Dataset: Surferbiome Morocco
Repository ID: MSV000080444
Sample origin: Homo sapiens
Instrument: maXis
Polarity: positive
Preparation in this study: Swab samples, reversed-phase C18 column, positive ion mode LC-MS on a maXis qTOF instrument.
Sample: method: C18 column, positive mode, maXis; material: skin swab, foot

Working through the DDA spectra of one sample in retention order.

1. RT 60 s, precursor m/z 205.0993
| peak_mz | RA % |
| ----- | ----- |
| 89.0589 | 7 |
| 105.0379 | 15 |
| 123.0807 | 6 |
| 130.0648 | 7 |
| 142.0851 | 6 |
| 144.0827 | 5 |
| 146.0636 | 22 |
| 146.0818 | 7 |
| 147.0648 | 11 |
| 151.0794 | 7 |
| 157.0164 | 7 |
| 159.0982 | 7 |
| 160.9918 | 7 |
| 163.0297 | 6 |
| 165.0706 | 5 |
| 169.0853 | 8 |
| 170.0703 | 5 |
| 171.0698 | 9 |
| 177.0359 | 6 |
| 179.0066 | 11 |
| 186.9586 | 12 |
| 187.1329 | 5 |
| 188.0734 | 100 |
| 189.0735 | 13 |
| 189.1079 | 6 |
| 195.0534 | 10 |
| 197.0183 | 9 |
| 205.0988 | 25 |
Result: Ion C11H13N2O2+, likely [M+H]+ of C11H12N2O2; structure open. (p = 0.93).
Candidates for C11H12N2O2 [M+H]+, with the chance of each: 2-(1H-indol-3-ylmethylamino)acetic acid, O=C(O)CNCc1c[nH]c2ccccc12 43%; Tryptophan, NC(Cc1c[nH]c2ccccc12)C(=O)O 5%; something else 52%

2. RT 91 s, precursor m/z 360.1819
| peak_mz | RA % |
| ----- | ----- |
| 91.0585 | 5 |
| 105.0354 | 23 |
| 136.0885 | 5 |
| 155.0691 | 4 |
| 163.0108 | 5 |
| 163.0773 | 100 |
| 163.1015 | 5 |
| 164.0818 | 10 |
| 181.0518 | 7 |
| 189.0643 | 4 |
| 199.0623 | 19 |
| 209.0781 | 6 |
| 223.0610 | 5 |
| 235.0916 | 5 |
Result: Ion formula C20H26NO5+; adduct and structure open. (p = 0.95)

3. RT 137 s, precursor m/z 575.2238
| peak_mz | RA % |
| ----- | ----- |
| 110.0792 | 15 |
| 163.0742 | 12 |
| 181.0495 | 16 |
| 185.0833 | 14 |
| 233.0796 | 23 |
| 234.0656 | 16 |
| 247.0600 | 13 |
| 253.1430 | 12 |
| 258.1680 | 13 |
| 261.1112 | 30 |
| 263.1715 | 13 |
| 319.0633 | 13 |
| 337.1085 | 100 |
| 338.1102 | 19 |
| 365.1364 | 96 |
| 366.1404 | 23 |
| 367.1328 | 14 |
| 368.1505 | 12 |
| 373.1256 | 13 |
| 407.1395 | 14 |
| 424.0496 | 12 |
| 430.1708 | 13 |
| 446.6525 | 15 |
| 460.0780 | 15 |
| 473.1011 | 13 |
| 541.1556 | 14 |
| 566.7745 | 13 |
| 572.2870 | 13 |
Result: No confident match or formula.

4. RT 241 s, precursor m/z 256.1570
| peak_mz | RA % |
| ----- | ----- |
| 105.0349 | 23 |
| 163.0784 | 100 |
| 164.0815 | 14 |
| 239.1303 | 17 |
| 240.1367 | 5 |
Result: Ion C13H22NO4+, likely [M+NH4]+ of C13H18O4; structure open. Class: Benzene and substituted derivatives. (p = 0.96).
Candidates for C13H18O4 [M+NH4]+, with the chance of each: 1-(1-hydroxypropan-2-yloxy)propan-2-yl benzoate, CC(CO)OCC(C)OC(=O)c1ccccc1 13%; 1-(2-hydroxypropoxy)propan-2-yl benzoate, CC(O)COCC(C)OC(=O)c1ccccc1 10%; 2-(2-hydroxypropoxy)propyl benzoate, CC(O)COC(C)COC(=O)c1ccccc1 8%; 2-(1-hydroxypropan-2-yloxy)propyl benzoate, CC(CO)OC(C)COC(=O)c1ccccc1 5%; something else 64%

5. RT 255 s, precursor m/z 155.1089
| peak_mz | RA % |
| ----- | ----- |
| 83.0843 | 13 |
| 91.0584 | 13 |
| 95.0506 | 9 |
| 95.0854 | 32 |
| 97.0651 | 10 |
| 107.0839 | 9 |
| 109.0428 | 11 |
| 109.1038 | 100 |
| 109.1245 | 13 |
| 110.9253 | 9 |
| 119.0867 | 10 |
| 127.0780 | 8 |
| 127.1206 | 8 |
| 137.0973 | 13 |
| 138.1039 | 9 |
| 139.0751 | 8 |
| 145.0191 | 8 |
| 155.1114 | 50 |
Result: Ion formula C9H15O2+; adduct and structure open. (p = 0.96).
Candidates for C9H14O2 [M+H]+, with the chance of each: Boschnialactone, CC1CCC2CC(=O)OCC12 4%; (2-Hydroxymethyl-cyclohexyl)-acetic acid lactone, O=C1CC2CCCCC2CO1 4%; 7-methyl-3a,4,5,6,7,7a-hexahydro-3H-1-benzofuran-2-one, CC1CCCC2CC(=O)OC12 3%; something else 89%
